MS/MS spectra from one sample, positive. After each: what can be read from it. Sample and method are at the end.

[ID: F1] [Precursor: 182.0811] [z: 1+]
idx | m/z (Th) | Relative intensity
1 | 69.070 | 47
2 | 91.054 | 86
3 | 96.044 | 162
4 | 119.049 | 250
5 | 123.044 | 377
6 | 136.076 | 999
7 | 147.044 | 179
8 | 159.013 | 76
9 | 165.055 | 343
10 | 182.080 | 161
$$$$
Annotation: [M+H]+, C9H11NO3, c1cc(CC(N)C(=O)O)ccc1O, Tyrosine [level 2] Stereochemistry is not determined. Compound class: Organic acids and derivatives > Carboxylic acids and derivatives. RT = 0.4 min.
Fragment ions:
m/z 182.080 C9H12NO3+ precursor
m/z 165.055 C9H9O3+ loss of NH3
m/z 147.044 C9H7O2+ loss of H2O + NH3
m/z 136.076 C8H10NO+ loss of CH2O2
m/z 123.044 C7H7O2+ loss of C2H5NO
m/z 119.049 C8H7O+ loss of CH5NO2
m/z 91.054 C7H7+ loss of C2H5NO3

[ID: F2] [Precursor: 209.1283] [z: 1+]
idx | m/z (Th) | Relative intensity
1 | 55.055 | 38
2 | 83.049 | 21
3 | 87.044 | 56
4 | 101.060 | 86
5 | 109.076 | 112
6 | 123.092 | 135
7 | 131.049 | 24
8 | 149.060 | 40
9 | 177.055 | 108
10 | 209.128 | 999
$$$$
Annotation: The ion is C11H17N2O2+. Estimated probability 0.90. RT = 0.4 min.
Fragment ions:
m/z 209.128 C11H17N2O2+ precursor
m/z 149.060 C9H9O2+ loss of C2H8N2
m/z 131.049 C9H7O+ loss of C2H10N2O
m/z 123.092 C7H11N2+ loss of C4H6O2
m/z 109.076 C6H9N2+
m/z 101.060 C5H9O2+
m/z 87.044 C4H7O2+
m/z 83.049 C5H7O+
m/z 55.055 C4H7+

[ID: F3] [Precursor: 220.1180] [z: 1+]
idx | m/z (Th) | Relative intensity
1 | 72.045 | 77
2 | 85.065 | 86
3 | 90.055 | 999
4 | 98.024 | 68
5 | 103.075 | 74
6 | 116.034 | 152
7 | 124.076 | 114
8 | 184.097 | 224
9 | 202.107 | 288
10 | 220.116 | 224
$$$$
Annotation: Neutral formula C9H17NO5 ([M+H]+); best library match pantothenic acid, SMILES CC(C)(CO)C(O)C(=O)NCCC(=O)O. (Organooxygen compounds). RT = 0.5 min.
Fragment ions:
m/z 220.116 C9H18NO5+ precursor
m/z 202.107 C9H16NO4+ loss of H2O
m/z 184.097 C9H14NO3+ loss of 2 H2O
m/z 124.076 C7H10NO+ loss of C2H8O4
m/z 116.034 C4H6NO3+
m/z 103.075 C5H11O2+
m/z 98.024 C4H4NO2+
m/z 90.055 C3H8NO2+
m/z 85.065 C5H9O+
m/z 72.045 C3H6NO+

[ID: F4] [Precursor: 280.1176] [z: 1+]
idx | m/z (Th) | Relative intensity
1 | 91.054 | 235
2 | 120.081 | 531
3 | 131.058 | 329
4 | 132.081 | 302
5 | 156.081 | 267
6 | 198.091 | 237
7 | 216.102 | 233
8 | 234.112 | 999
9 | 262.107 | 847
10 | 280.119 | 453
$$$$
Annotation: The ion is C14H18NO5+. Class: Carboxylic acids and derivatives. Estimated probability 0.99. RT = 0.5 min.
Fragment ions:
m/z 280.119 C14H18NO5+ precursor
m/z 262.107 C14H16NO4+ loss of H2O
m/z 234.112 C13H16NO3+ loss of CH2O2
m/z 216.102 C13H14NO2+ loss of CH2O2 + H2O
m/z 198.091 C13H12NO+ loss of CH6O4
m/z 156.081 C11H10N+
m/z 132.081 C9H10N+
m/z 120.081 C8H10N+
m/z 91.054 C7H7+
Structure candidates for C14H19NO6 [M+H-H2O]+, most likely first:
O=C(O)C(Cc1ccccc1)NCC(=O)C(O)C(O)CO (27%)
O=C(O)C(Cc1ccccc1)NCC1(O)OCC(O)C1O (11%)
other (62%)

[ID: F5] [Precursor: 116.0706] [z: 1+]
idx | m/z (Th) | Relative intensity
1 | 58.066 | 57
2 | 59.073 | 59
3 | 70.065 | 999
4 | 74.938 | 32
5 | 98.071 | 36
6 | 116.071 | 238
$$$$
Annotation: The ion is C5H10NO2+. Estimated probability 1.00. RT = 0.4 min.
Fragment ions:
m/z 116.071 C5H10NO2+ precursor
m/z 70.065 C4H8N+ loss of CH2O2
m/z 58.066 C3H8N+ loss of C2H2O2

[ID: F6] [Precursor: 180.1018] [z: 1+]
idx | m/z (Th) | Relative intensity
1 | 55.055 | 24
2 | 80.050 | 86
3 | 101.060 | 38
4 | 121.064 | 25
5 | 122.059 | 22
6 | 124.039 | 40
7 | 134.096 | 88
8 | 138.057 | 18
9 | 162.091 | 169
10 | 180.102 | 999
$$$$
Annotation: Likely formula C10H13NO2 ([M+H]+, ion C10H14NO2+). Estimated probability 0.82. RT = 0.5 min.
Fragment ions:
m/z 180.102 C10H14NO2+ precursor
m/z 162.091 C10H12NO+ loss of H2O
m/z 134.096 C9H12N+ loss of CH2O2
m/z 124.039 C6H6NO2+ loss of C4H8
m/z 122.059 C7H8NO+ loss of C3H6O
m/z 121.064 C8H9O+ loss of C2H5NO
m/z 101.060 C5H9O2+ loss of C5H5N
m/z 80.050 C5H6N+
m/z 55.055 C4H7+

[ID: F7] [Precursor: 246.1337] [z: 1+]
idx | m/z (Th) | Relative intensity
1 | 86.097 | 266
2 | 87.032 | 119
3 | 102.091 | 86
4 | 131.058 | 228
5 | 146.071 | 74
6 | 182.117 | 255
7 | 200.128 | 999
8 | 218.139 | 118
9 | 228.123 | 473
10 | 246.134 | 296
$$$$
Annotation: The ion is C11H20NO5+. Class: Carboxylic acids and derivatives. Estimated probability 1.00. RT = 0.4 min.
Fragment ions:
m/z 246.134 C11H20NO5+ precursor
m/z 228.123 C11H18NO4+ loss of H2O
m/z 218.139 C10H20NO4+ loss of CO
m/z 200.128 C10H18NO3+ loss of CH2O2
m/z 182.117 C10H16NO2+ loss of CH2O2 + H2O
m/z 102.091 C5H12NO+
m/z 86.097 C5H12N+

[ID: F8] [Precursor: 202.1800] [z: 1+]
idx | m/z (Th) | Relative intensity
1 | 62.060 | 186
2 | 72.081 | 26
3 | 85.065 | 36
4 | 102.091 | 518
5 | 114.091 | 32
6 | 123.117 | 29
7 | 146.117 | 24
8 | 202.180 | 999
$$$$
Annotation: Putatively 4-Hydroxy-1-(2-hydroxyethyl)-2,2,6,6-tetramethylpiperidine (C11H23NO2, [M+H]+): CC1(C)CC(O)CC(C)(C)N1CCO. RT = 0.3 min.
Fragment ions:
m/z 202.180 C11H24NO2+ precursor
m/z 146.117 C7H16NO2+ loss of C4H8
m/z 123.117 C9H15+ loss of C2H9NO2
m/z 102.091 C5H12NO+
m/z 85.065 C5H9O+
m/z 62.060 C2H8NO+

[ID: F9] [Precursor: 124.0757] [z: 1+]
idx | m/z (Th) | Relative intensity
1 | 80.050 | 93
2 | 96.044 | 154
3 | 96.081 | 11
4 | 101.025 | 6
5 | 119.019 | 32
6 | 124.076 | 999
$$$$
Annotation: Likely formula C7H9NO ([M+H]+, ion C7H10NO+). Estimated probability 0.98. RT = 0.3 min.
Fragment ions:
m/z 124.076 C7H10NO+ precursor
m/z 96.081 C6H10N+ loss of CO
m/z 96.044 C5H6NO+ loss of C2H4
m/z 80.050 C5H6N+ loss of C2H4O
Structure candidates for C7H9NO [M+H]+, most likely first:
1-Ethyl-1H-pyrrole-2-carbaldehyde, CCn1cccc1C=O (37%)
5,6,7,8-tetrahydropyrrolizin-3-one, O=C1C=CC2CCCN12 (5%)
other (58%)

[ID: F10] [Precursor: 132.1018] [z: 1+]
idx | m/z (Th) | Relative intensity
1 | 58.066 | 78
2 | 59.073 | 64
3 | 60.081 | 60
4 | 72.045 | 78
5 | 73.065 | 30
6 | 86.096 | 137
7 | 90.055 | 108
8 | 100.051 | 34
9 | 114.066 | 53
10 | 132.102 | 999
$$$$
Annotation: Likely formula C6H13NO2 ([M+H]+, ion C6H14NO2+). Estimated probability 0.75. RT = 0.3 min.
Fragment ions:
m/z 132.102 C6H14NO2+ precursor
m/z 90.055 C3H8NO2+ loss of C3H6
m/z 86.096 C5H12N+ loss of CH2O2
m/z 73.065 C4H9O+ loss of C2H5NO
m/z 72.045 C3H6NO+ loss of C3H8O
m/z 60.081 C3H10N+ loss of C3H4O2
m/z 58.066 C3H8N+ loss of C3H6O2

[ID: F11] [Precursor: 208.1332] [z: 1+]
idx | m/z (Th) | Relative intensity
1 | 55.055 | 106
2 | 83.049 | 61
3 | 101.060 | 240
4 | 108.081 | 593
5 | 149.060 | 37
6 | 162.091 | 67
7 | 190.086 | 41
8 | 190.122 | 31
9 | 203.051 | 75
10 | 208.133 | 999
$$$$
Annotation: The ion is C12H18NO2+. Estimated probability 0.99. RT = 0.5 min.
Fragment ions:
m/z 208.133 C12H18NO2+ precursor
m/z 190.122 C12H16NO+ loss of H2O
m/z 162.091 C10H12NO+ loss of C2H6O
m/z 149.060 C9H9O2+ loss of C3H9N
m/z 108.081 C7H10N+
m/z 101.060 C5H9O2+
m/z 83.049 C5H7O+
m/z 55.055 C4H7+

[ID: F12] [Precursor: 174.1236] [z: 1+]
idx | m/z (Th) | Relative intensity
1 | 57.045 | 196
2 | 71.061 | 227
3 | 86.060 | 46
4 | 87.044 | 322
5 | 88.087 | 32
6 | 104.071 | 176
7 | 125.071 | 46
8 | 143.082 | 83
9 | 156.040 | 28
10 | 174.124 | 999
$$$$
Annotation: Likely formula C7H15N3O2 ([M+H]+, ion C7H16N3O2+). Class: Carboxylic acids and derivatives. Estimated probability 0.99. RT = 0.4 min.
Fragment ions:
m/z 174.124 C7H16N3O2+ precursor
m/z 143.082 C6H11N2O2+ loss of CH5N
m/z 125.071 C6H9N2O+ loss of CH7NO
m/z 104.071 C4H10NO2+ loss of C3H6N2
m/z 88.087 C3H10N3+ loss of C4H6O2
m/z 87.044 C4H7O2+ loss of C3H9N3
m/z 86.060 C4H8NO+ loss of C3H8N2O
m/z 71.061 C3H7N2+
m/z 57.045 C2H5N2+
Structure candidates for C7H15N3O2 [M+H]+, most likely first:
CN=C(NC)NCCCC(=O)O (in silico) (21%)
other (79%)

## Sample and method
Source given for the study: environmental samples
MS platform: Q Exactive
Method: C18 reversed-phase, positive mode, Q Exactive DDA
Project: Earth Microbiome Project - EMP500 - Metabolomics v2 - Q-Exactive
